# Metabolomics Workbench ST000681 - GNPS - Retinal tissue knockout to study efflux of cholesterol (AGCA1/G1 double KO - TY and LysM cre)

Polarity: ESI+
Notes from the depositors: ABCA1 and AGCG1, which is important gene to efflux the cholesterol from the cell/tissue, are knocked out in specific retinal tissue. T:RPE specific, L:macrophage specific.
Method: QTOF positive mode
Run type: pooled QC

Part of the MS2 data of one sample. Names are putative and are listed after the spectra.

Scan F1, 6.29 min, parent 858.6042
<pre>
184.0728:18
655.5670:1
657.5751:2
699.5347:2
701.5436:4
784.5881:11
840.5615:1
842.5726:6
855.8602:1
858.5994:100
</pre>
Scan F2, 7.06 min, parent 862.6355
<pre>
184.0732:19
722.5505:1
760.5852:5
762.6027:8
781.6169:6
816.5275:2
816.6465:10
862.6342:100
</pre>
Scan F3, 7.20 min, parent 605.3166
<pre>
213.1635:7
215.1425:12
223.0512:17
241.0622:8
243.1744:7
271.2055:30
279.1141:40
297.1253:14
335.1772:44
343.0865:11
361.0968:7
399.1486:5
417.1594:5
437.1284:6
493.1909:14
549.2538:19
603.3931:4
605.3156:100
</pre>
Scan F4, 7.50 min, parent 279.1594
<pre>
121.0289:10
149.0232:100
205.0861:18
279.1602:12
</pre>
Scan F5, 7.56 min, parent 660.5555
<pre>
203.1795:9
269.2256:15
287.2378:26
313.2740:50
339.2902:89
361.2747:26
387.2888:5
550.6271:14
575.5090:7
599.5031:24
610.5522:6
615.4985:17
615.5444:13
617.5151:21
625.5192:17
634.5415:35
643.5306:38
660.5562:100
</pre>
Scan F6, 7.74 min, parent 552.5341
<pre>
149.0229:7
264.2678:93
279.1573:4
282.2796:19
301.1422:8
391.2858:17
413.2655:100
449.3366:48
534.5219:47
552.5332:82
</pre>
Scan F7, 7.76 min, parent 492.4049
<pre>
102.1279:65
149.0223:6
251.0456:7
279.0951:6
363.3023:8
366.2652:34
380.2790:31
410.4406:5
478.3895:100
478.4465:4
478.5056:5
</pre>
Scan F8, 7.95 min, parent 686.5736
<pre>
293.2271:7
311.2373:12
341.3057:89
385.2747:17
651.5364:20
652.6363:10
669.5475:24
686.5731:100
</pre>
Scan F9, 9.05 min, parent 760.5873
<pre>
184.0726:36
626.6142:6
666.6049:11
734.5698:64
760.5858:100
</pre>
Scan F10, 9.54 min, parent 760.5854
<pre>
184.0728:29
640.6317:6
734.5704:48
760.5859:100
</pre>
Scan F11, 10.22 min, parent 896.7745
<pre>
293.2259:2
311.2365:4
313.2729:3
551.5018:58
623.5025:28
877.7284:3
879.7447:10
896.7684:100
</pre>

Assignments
F1 (858.6042): [M+H]+ of PC 42:8, C50H84NO8P (rule-based lipid annotation).
Peak assignments: 184.0728 C5H15NO4P+ | 655.5670 C43H75O4+ | 842.5726 C49H81NO8P+ (loss of CH4) | 858.5994 precursor
F2 (862.6355): PC 42:6, C50H88NO8P, [M+H]+; phosphatidylcholine by its class-specific fragments.
Peak assignments: 184.0732 C5H15NO4P+ | 722.5505 C42H77NO6P+ | 862.6342 precursor
F3 (605.3166): Level 3: C33H50O6P2 | [M+H]+ | Bis (2,4-di-tert-butylphenyl) pentaerythritol diphosphite or isomer | CC(C)(C)c1ccc(OP2OCC3(CO2)COP(Oc2ccc(C(C)(C)C)cc2C(C)(C)C)OC3)c(C(C)(C)C)c1.
Peak assignments: 213.1635 C16H21+ | 215.1425 C15H19O+ | 223.0512 C11H12O3P+ | 243.1744 C17H23O+ | 271.2055 C19H27O+ | 279.1141 C15H20O3P+ | 335.1772 C19H28O3P+ | 605.3156 precursor
F4 (279.1594): C16H23O4+; most likely C16H22O4 as [M+H]+. No structure assigned.
Possible structures for C16H22O4 [M+H]+ (probability): Octyl hydrogen phthalate, CCCCCCCCOC(=O)c1ccccc1C(=O)O (0.30) | Dibutyl phthalate, CCCCOC(=O)c1ccccc1C(=O)OCCCC (0.12) | Diisobutyl phthalate, CC(C)COC(=O)c1ccccc1C(=O)OCC(C)C (0.06) | Butyl isobutyl phthalate, CCCCOC(=O)c1ccccc1C(=O)OCC(C)C (0.04) | something else (0.48)
Peak assignments: 121.0289 C7H5O2+ | 149.0232 C8H5O3+ | 205.0861 C12H13O3+ (loss of C4H10O) | 279.1602 precursor
F5 (660.5555): The ion is C41H74NO5+. Likely class: Glycerolipids.
Peak assignments: 203.1795 C15H23+ | 269.2256 C20H29+ | 287.2378 C20H31O+ | 313.2740 C19H37O3+ | 339.2902 C21H39O3+ | 361.2747 C23H37O3+ | 387.2888 C25H39O3+ | 599.5031 C39H67O4+ (loss of C2H7NO) | 615.4985 C39H67O5+ (loss of C2H7N) | 617.5151 C39H69O5+ (loss of C2H5N) | 625.5192 C41H69O4+ (loss of H2O + NH3) | 634.5415 C39H72NO5+ (loss of C2H2) | 643.5306 C41H71O5+ (loss of NH3) | 660.5562 precursor
F6 (552.5341): ceramide; Cer 18:1;O2/17:0; C35H69NO3; [M+H]+.
Peak assignments: 264.2678 C18H34N+ | 282.2796 C18H36NO+ | 534.5219 C35H68NO2+ (loss of H2O) | 552.5332 precursor
F7 (492.4049): The ion is C30H54NO4+.
Peak assignments: 102.1279 C6H16N+ | 149.0223 C8H5O3+ | 363.3023 C27H39+ | 366.2652 C21H36NO4+ | 380.2790 C22H38NO4+ | 478.3895 C29H52NO4+ (loss of CH2)
F8 (686.5736): Head-group and chain ions give diacylglycerol: DG 18:0_22:6, C43H72O5, [M+NH4]+. Double-bond positions are not determined.
Peak assignments: 293.2271 C22H29+ | 311.2373 C22H31O+ | 341.3057 C21H41O3+ | 385.2747 C25H37O3+ | 651.5364 C43H71O4+ (loss of H2O + NH3) | 669.5475 C43H73O5+ (loss of NH3) | 686.5731 precursor
F9 (760.5873): Fragments are those of a phosphatidylcholine. Mass fits PC 34:1, C42H82NO8P, as [M+H]+.
Peak assignments: 184.0726 C5H15NO4P+ | 666.6049 C41H80NO5+ (loss of CH3O3P) | 734.5698 C40H81NO8P+ (loss of C2H2) | 760.5858 precursor
F10 (760.5854): [M+H]+ of PC 34:1, C42H82NO8P (rule-based lipid annotation). Sum composition; the individual chains are not resolved.
Peak assignments: 184.0728 C5H15NO4P+ | 734.5704 C40H81NO8P+ (loss of C2H2) | 760.5859 precursor
F11 (896.7745): triacylglycerol; TG 54:6; C57H98O6; [M+NH4]+. Sum composition; the individual chains are not resolved.
Peak assignments: 293.2259 C22H29+ | 311.2365 C22H31O+ | 313.2729 C19H37O3+ | 551.5018 C35H67O4+ | 623.5025 C41H67O4+ | 879.7447 C57H99O6+ (loss of NH3) | 896.7684 precursor
